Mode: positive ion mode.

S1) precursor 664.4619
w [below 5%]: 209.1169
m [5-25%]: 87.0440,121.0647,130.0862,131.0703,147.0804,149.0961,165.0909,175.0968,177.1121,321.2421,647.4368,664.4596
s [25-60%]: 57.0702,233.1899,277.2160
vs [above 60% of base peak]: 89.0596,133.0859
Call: Ion formula C34H66NO11+; adduct and structure open. Eluted at 399 s.
Peaks:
57.0702 C4H9+
87.0440 C4H7O2+
89.0596 C4H9O2+
121.0647 C8H9O+
131.0703 C6H11O3+
133.0859 C6H13O3+
147.0804 C10H11O+
149.0961 C10H13O+
165.0909 C10H13O2+
175.0968 C8H15O4+
177.1121 C8H17O4+
209.1169 C12H17O3+
233.1899 C16H25O+
277.2160 C18H29O2+
321.2421 C20H33O3+
647.4368 C34H63O11+ (NH3 lost)
664.4596 C34H66NO11+ precursor

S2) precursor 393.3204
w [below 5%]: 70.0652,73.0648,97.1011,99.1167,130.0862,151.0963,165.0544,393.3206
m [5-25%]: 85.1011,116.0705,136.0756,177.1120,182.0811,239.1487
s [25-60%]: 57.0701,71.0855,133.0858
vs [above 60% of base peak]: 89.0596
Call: Ion formula C21H45O6+; adduct and structure open. Class: Organooxygen compounds. Eluted at 414 s.
Peaks:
57.0701 C4H9+
71.0855 C5H11+
73.0648 C4H9O+
85.1011 C6H13+
239.1487 C10H23O6+
393.3206 C21H45O6+ precursor

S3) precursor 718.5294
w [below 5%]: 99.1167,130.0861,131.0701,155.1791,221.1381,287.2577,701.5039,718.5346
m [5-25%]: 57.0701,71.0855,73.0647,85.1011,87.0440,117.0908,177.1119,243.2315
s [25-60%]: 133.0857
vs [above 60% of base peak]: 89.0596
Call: Likely formula C35H72O13 ([M+NH4]+, ion C35H76NO13+). Class: Organooxygen compounds. Eluted at 411 s.
Peaks:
57.0701 C4H9+
71.0855 C5H11+
73.0647 C4H9O+
85.1011 C6H13+
87.0440 C4H7O2+
89.0596 C4H9O2+
117.0908 C6H13O2+
133.0857 C6H13O3+
177.1119 C8H17O4+
243.2315 C15H31O2+
287.2577 C17H35O3+
718.5346 C35H76NO13+ precursor
Chance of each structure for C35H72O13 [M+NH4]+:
CCCCCCCCCCCOCCOCCOCCOCCOCCOCCOCCOCCOCCOCCOCCOCCO, p=0.48
not listed, p=0.52

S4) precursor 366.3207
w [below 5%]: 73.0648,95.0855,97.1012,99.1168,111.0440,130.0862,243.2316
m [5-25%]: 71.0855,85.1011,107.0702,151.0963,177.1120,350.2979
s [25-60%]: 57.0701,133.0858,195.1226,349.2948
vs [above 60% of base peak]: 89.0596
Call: Likely formula C19H40O5 ([M+NH4]+, ion C19H44NO5+). Class: Organooxygen compounds. Eluted at 415 s.
Peaks:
57.0701 C4H9+
71.0855 C5H11+
85.1011 C6H13+
107.0702 C4H11O3+
151.0963 C6H15O4+
195.1226 C8H19O5+
349.2948 C19H41O5+ (NH3 lost)
Chance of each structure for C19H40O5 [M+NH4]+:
2-[2-[2-(2-undecoxyethoxy)ethoxy]ethoxy]ethanol, CCCCCCCCCCCOCCOCCOCCOCCO, p=0.50
2-[2-[2-[2-(9-methyldecoxy)ethoxy]ethoxy]ethoxy]ethanol, CC(C)CCCCCCCCOCCOCCOCCOCCO, p=0.04
not listed, p=0.46

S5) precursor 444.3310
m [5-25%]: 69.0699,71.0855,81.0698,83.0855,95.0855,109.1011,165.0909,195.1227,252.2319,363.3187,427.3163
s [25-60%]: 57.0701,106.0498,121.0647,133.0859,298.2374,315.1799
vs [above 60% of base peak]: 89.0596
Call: Ion formula C24H46NO6+; adduct and structure open. Eluted at 402 s.
Peaks:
57.0701 C4H9+
69.0699 C5H9+
71.0855 C5H11+
81.0698 C6H9+
83.0855 C6H11+
95.0855 C7H11+
109.1011 C8H13+
121.0647 C8H9O+
165.0909 C10H13O2+
195.1227 C8H19O5+
252.2319 C16H30NO+
298.2374 C17H32NO3+
315.1799 C16H27O6+

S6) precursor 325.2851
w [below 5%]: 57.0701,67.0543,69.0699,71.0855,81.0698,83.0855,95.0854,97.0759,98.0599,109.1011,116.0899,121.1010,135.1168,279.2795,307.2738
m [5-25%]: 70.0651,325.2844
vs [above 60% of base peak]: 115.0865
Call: Ion formula C19H37N2O2+; adduct and structure open. Class: Carboxylic acids and derivatives. Eluted at 404 s.
Peaks:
70.0651 C4H8N+
115.0865 C5H11N2O+
307.2738 C19H35N2O+ (H2O lost)
325.2844 C19H37N2O2+ precursor

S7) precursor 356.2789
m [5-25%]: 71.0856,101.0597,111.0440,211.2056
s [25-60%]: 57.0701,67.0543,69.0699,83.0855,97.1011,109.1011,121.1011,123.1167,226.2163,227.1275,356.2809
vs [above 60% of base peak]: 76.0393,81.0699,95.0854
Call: Ion formula C20H38NO4+; adduct and structure open. Class: Carboxylic acids and derivatives. Eluted at 401 s.
Peaks:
57.0701 C4H9+
67.0543 C5H7+
69.0699 C5H9+
71.0856 C5H11+
76.0393 C2H6NO2+
81.0699 C6H9+
83.0855 C6H11+
95.0854 C7H11+
97.1011 C7H13+
101.0597 C5H9O2+
109.1011 C8H13+
111.0440 C6H7O2+
121.1011 C9H13+
123.1167 C9H15+
211.2056 C14H27O+
226.2163 C14H28NO+
227.1275 C12H19O4+
356.2809 C20H38NO4+ precursor

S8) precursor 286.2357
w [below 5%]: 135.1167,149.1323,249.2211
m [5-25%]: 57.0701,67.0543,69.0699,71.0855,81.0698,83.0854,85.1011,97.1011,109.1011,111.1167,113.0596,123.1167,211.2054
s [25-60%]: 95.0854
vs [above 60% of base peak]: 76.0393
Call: Gly-C14:0, CCCCCCCCCCCCCC(=O)NCC(=O)O or a close isomer (C16H31NO3, [M+H]+). Class: Carboxylic acids and derivatives. Eluted at 403 s.
Peaks:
57.0701 C4H9+
67.0543 C5H7+
69.0699 C5H9+
71.0855 C5H11+
76.0393 C2H6NO2+
81.0698 C6H9+
83.0854 C6H11+
85.1011 C6H13+
95.0854 C7H11+
97.1011 C7H13+
109.1011 C8H13+
111.1167 C8H15+
113.0596 C6H9O2+
123.1167 C9H15+
135.1167 C10H15+
149.1323 C11H17+
211.2054 C14H27O+ (C2H5NO2 lost)
Chance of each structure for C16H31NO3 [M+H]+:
Gly-C14:0, CCCCCCCCCCCCCC(=O)NCC(=O)O, p=0.97
not listed, p=0.03

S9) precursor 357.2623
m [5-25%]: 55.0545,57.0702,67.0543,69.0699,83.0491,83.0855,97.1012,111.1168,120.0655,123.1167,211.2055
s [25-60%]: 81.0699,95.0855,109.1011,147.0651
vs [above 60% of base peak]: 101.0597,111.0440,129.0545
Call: Ion formula probably C20H37O5+. Eluted at 417 s.
Peaks:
55.0545 C4H7+
57.0702 C4H9+
67.0543 C5H7+
69.0699 C5H9+
81.0699 C6H9+
83.0491 C5H7O+
83.0855 C6H11+
95.0855 C7H11+
97.1012 C7H13+
101.0597 C5H9O2+
109.1011 C8H13+
111.0440 C6H7O2+
111.1168 C8H15+
123.1167 C9H15+
129.0545 C6H9O3+
147.0651 C6H11O4+
211.2055 C14H27O+

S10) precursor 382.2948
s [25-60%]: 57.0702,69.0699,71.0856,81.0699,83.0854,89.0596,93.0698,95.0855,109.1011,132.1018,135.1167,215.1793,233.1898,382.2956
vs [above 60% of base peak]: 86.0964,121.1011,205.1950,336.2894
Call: Ion formula C22H40NO4+; adduct and structure open. Class: Carboxylic acids and derivatives. Eluted at 410 s.
Peaks:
57.0702 C4H9+
69.0699 C5H9+
71.0856 C5H11+
81.0699 C6H9+
83.0854 C6H11+
86.0964 C5H12N+
93.0698 C7H9+
95.0855 C7H11+
109.1011 C8H13+
121.1011 C9H13+
132.1018 C6H14NO2+
135.1167 C10H15+
205.1950 C15H25+
233.1898 C16H25O+
336.2894 C21H38NO2+ (CH2O2 lost)
382.2956 C22H40NO4+ precursor

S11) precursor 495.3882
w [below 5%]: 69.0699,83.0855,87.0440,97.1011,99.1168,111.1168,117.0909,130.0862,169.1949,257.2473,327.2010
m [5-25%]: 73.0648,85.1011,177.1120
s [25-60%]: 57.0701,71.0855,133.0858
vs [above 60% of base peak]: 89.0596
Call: Ion formula C26H55O8+; adduct and structure open. Class: Organooxygen compounds. Eluted at 400 s.
Peaks:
57.0701 C4H9+
71.0855 C5H11+
73.0648 C4H9O+
85.1011 C6H13+
87.0440 C4H7O2+
89.0596 C4H9O2+
117.0909 C6H13O2+
133.0858 C6H13O3+
177.1120 C8H17O4+

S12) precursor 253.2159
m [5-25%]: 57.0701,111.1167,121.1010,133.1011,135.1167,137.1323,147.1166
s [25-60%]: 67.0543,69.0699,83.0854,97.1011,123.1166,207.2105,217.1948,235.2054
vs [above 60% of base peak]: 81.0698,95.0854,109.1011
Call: Ion formula C16H29O2+; adduct and structure open. Class: Fatty Acyls. Eluted at 414 s.
Peaks:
57.0701 C4H9+
67.0543 C5H7+
69.0699 C5H9+
81.0698 C6H9+
83.0854 C6H11+
95.0854 C7H11+
97.1011 C7H13+
109.1011 C8H13+
111.1167 C8H15+
121.1010 C9H13+
123.1166 C9H15+
133.1011 C10H13+
135.1167 C10H15+
137.1323 C10H17+
207.2105 C15H27+ (CH2O2 lost)
217.1948 C16H25+ (2 H2O lost)
235.2054 C16H27O+ (H2O lost)

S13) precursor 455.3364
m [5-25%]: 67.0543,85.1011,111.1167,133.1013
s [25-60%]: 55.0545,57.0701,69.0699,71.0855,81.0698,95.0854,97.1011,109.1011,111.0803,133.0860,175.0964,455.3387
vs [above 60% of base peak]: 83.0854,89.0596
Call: Best formula C26H46O6 as [M+H]+; not identified further. Eluted at 408 s.
Peaks:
55.0545 C4H7+
57.0701 C4H9+
67.0543 C5H7+
69.0699 C5H9+
71.0855 C5H11+
81.0698 C6H9+
83.0854 C6H11+
85.1011 C6H13+
95.0854 C7H11+
97.1011 C7H13+
109.1011 C8H13+
111.0803 C7H11O+
111.1167 C8H15+
133.1013 C10H13+
175.0964 C8H15O4+
455.3387 C26H47O6+ precursor

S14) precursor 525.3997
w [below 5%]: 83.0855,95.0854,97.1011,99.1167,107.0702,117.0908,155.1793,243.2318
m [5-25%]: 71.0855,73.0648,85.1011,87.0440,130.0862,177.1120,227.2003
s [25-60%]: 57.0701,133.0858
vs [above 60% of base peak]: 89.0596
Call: Ion formula C27H57O9+; adduct and structure open. Class: Organooxygen compounds. Eluted at 415 s.
Peaks:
57.0701 C4H9+
71.0855 C5H11+
73.0648 C4H9O+
85.1011 C6H13+
87.0440 C4H7O2+
89.0596 C4H9O2+
97.1011 C7H13+
117.0908 C6H13O2+
133.0858 C6H13O3+
177.1120 C8H17O4+
227.2003 C14H27O2+

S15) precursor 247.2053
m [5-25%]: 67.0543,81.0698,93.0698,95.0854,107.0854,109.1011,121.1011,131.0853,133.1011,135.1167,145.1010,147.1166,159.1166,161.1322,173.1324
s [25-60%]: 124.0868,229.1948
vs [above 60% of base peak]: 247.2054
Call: Ion formula C17H27O+; adduct and structure open. Possibly formed in the source. Eluted at 421 s.
Peaks:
67.0543 C5H7+
81.0698 C6H9+
93.0698 C7H9+
95.0854 C7H11+
107.0854 C8H11+
109.1011 C8H13+
121.1011 C9H13+
131.0853 C10H11+
133.1011 C10H13+
135.1167 C10H15+
145.1010 C11H13+
147.1166 C11H15+
159.1166 C12H15+ (C5H12O lost)
161.1322 C12H17+ (C5H10O lost)
173.1324 C13H17+ (C4H10O lost)
229.1948 C17H25+ (H2O lost)
247.2054 C17H27O+ precursor

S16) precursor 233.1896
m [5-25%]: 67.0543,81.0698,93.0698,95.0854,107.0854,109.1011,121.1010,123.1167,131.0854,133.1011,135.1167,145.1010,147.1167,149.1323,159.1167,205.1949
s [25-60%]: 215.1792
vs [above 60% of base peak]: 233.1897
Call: Ion formula C16H25O+; adduct and structure open. Eluted at 395 s.
Peaks:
67.0543 C5H7+
81.0698 C6H9+
93.0698 C7H9+
95.0854 C7H11+
107.0854 C8H11+
109.1011 C8H13+
121.1010 C9H13+
123.1167 C9H15+
131.0854 C10H11+
133.1011 C10H13+
135.1167 C10H15+ (C6H10O lost)
145.1010 C11H13+ (C5H12O lost)
147.1167 C11H15+ (C5H10O lost)
149.1323 C11H17+ (C5H8O lost)
159.1167 C12H15+ (C4H10O lost)
205.1949 C15H25+ (CO lost)
215.1792 C16H23+ (H2O lost)
233.1897 C16H25O+ precursor

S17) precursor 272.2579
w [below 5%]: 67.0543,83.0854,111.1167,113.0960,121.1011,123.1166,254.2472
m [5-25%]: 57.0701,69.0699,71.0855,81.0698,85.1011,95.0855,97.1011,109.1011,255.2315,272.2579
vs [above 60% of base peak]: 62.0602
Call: NAE 14:0, C16H33NO2, [M+H]+; N-acylethanolamine by its class-specific fragments. Eluted at 398 s.
Peaks:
57.0701 C4H9+
62.0602 C2H8NO+
69.0699 C5H9+
71.0855 C5H11+
81.0698 C6H9+
83.0854 C6H11+
85.1011 C6H13+
95.0855 C7H11+
97.1011 C7H13+
109.1011 C8H13+
113.0960 C7H13O+
255.2315 C16H31O2+ (NH3 lost)
272.2579 C16H34NO2+ precursor

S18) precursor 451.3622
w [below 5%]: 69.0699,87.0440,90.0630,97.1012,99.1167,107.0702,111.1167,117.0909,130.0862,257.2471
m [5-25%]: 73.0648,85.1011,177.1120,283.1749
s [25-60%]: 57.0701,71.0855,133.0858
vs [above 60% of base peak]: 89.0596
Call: Ion formula C24H51O7+; adduct and structure open. Class: Organooxygen compounds. Eluted at 399 s.
Peaks:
57.0701 C4H9+
71.0855 C5H11+
73.0648 C4H9O+
85.1011 C6H13+
283.1749 C12H27O7+

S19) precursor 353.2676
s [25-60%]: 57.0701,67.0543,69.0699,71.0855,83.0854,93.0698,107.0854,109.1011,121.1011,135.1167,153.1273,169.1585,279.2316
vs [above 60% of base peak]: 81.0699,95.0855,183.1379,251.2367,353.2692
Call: Ion formula C21H37O4+; adduct and structure open. Eluted at 398 s.
Peaks:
57.0701 C4H9+
67.0543 C5H7+
69.0699 C5H9+
71.0855 C5H11+
81.0699 C6H9+
83.0854 C6H11+
93.0698 C7H9+
95.0855 C7H11+
107.0854 C8H11+
109.1011 C8H13+
121.1011 C9H13+
135.1167 C10H15+
153.1273 C10H17O+
169.1585 C11H21O+
183.1379 C11H19O2+
251.2367 C17H31O+
279.2316 C18H31O2+ (C3H6O2 lost)
353.2692 C21H37O4+ precursor

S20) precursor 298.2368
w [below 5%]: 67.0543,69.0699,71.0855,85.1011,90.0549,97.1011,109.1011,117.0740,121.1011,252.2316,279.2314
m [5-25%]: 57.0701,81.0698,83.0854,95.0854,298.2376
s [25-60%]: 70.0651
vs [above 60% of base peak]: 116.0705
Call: Likely formula C17H31NO3 ([M+H]+, ion C17H32NO3+). Class: Carboxylic acids and derivatives. Eluted at 395 s.
Peaks:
57.0701 C4H9+
70.0651 C4H8N+
71.0855 C5H11+
81.0698 C6H9+
83.0854 C6H11+
95.0854 C7H11+
109.1011 C8H13+
116.0705 C5H10NO2+
298.2376 C17H32NO3+ precursor

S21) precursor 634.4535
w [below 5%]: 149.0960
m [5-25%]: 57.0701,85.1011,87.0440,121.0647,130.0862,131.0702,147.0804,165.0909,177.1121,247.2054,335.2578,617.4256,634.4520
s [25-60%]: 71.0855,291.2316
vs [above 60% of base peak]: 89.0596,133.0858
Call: Ion formula C33H64NO10+; adduct and structure open. Eluted at 421 s.
Peaks:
57.0701 C4H9+
71.0855 C5H11+
85.1011 C6H13+
87.0440 C4H7O2+
89.0596 C4H9O2+
121.0647 C8H9O+
131.0702 C6H11O3+
133.0858 C6H13O3+
147.0804 C10H11O+
149.0960 C10H13O+
165.0909 C10H13O2+
177.1121 C8H17O4+
247.2054 C17H27O+
291.2316 C19H31O2+
335.2578 C21H35O3+
617.4256 C33H61O10+ (NH3 lost)
634.4520 C33H64NO10+ precursor

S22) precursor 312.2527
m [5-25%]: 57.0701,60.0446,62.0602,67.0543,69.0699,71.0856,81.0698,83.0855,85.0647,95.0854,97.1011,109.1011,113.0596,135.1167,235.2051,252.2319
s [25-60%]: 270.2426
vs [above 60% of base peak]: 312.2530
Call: Ion formula C18H34NO3+; adduct and structure open. Eluted at 398 s.
Peaks:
57.0701 C4H9+
60.0446 C2H6NO+
62.0602 C2H8NO+
67.0543 C5H7+
69.0699 C5H9+
71.0856 C5H11+
81.0698 C6H9+
83.0855 C6H11+
85.0647 C5H9O+
95.0854 C7H11+
97.1011 C7H13+
109.1011 C8H13+
113.0596 C6H9O2+
135.1167 C10H15+
235.2051 C16H27O+ (C2H7NO2 lost)
252.2319 C16H30NO+ (C2H4O2 lost)
270.2426 C16H32NO2+ (C2H2O lost)
312.2530 C18H34NO3+ precursor

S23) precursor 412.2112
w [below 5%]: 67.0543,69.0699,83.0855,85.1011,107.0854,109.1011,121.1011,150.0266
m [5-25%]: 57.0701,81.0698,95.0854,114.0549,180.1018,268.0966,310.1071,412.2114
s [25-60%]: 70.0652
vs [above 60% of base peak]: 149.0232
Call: Likely formula C24H29NO5 ([M+H]+, ion C24H30NO5+). Eluted at 412 s.
Peaks:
57.0701 C4H9+
69.0699 C5H9+
70.0652 C4H8N+
81.0698 C6H9+
85.1011 C6H13+
95.0854 C7H11+
109.1011 C8H13+
114.0549 C5H8NO2+
149.0232 C8H5O3+
180.1018 C10H14NO2+
268.0966 C16H14NO3+
310.1071 C18H16NO4+
412.2114 C24H30NO5+ precursor

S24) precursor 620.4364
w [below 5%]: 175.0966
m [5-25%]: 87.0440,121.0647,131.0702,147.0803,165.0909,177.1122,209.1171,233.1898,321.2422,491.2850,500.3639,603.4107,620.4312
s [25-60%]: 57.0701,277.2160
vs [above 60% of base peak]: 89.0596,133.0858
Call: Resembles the [M+NH4]+ spectrum of Nonoxynol-9 (CCCCCCCCCc1ccc(OCCOCCOCCOCCOCCOCCOCCOCCOCCO)cc1, m/z 634.4525); the precursor differs by -CH2. (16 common, 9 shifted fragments) Likely C32H58O10, observed as [M+NH4]+. Reads as one CH2 fewer (demethylated form or lower homolog). The formula is firmer than the structure. Eluted at 399 s.
Peaks:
57.0701 C4H9+
87.0440 C4H7O2+
89.0596 C4H9O2+
121.0647 C8H9O+
131.0702 C6H11O3+
133.0858 C6H13O3+
147.0803 C10H11O+
165.0909 C10H13O2+
175.0966 C8H15O4+
177.1122 C8H17O4+
209.1171 C12H17O3+
233.1898 C16H25O+
277.2160 C18H29O2+
321.2422 C20H33O3+
491.2850 C24H43O10+
603.4107 C32H59O10+ (NH3 lost)
620.4312 C32H62NO10+ precursor

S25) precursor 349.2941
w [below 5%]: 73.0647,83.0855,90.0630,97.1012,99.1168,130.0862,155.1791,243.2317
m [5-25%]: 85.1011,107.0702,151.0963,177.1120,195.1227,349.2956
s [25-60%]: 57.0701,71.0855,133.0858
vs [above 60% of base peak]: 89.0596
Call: Ion formula C19H41O5+; adduct and structure open. Class: Organooxygen compounds. Eluted at 415 s.
Peaks:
57.0701 C4H9+
71.0855 C5H11+
85.1011 C6H13+
107.0702 C4H11O3+
151.0963 C6H15O4+
195.1227 C8H19O5+
349.2956 C19H41O5+ precursor

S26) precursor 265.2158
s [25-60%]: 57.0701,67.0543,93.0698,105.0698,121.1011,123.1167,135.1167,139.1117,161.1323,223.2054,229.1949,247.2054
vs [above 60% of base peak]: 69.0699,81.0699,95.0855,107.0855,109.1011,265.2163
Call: Ion formula C17H29O2+; adduct and structure open. Eluted at 402 s.
Peaks:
57.0701 C4H9+
67.0543 C5H7+
69.0699 C5H9+
81.0699 C6H9+
93.0698 C7H9+
95.0855 C7H11+
105.0698 C8H9+
107.0855 C8H11+
109.1011 C8H13+
121.1011 C9H13+
123.1167 C9H15+
135.1167 C10H15+
139.1117 C9H15O+
161.1323 C12H17+
223.2054 C15H27O+ (C2H2O lost)
229.1949 C17H25+ (2 H2O lost)
247.2054 C17H27O+ (H2O lost)
265.2163 C17H29O2+ precursor

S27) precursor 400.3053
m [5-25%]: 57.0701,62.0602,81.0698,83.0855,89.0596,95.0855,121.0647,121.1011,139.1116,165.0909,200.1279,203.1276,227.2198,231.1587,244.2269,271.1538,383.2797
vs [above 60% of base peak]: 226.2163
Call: Ion formula probably C22H42NO5+. Eluted at 401 s.
Peaks:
57.0701 C4H9+
81.0698 C6H9+
83.0855 C6H11+
95.0855 C7H11+
121.0647 C8H9O+
121.1011 C9H13+
139.1116 C9H15O+
165.0909 C10H13O2+
200.1279 C10H18NO3+
203.1276 C10H19O4+
226.2163 C14H28NO+
231.1587 C12H23O4+
244.2269 C14H30NO2+
271.1538 C14H23O5+
383.2797 C22H39O5+ (NH3 lost)

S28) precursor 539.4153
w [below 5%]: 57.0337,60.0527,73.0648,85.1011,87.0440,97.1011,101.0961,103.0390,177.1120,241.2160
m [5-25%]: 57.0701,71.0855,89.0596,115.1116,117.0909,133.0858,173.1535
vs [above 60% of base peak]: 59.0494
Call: Ion formula C28H59O9+; adduct and structure open. Class: Organooxygen compounds. Eluted at 414 s.
Peaks:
57.0701 C4H9+
59.0494 C3H7O+
71.0855 C5H11+
85.1011 C6H13+
89.0596 C4H9O2+
115.1116 C7H15O+
117.0909 C6H13O2+
133.0858 C6H13O3+
173.1535 C10H21O2+

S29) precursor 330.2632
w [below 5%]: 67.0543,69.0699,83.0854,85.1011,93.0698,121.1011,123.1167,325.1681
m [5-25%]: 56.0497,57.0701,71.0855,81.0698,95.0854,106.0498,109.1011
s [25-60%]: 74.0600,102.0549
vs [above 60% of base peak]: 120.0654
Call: Likely formula C18H35NO4 ([M+H]+, ion C18H36NO4+). Class: Carboxylic acids and derivatives. Eluted at 397 s.
Peaks:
56.0497 C3H6N+
57.0701 C4H9+
67.0543 C5H7+
69.0699 C5H9+
71.0855 C5H11+
74.0600 C3H8NO+
81.0698 C6H9+
83.0854 C6H11+
95.0854 C7H11+
102.0549 C4H8NO2+
106.0498 C3H8NO3+
109.1011 C8H13+
120.0654 C4H10NO3+
121.1011 C9H13+

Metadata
Source given for the study: built environment
Acquired on: Q Exactive
Material: metal surface swab
Method: C18 positive ESI Q Exactive Plus
Setting: research building
Extract: 50% ethanol
Surface location: door_handle_lab
Project: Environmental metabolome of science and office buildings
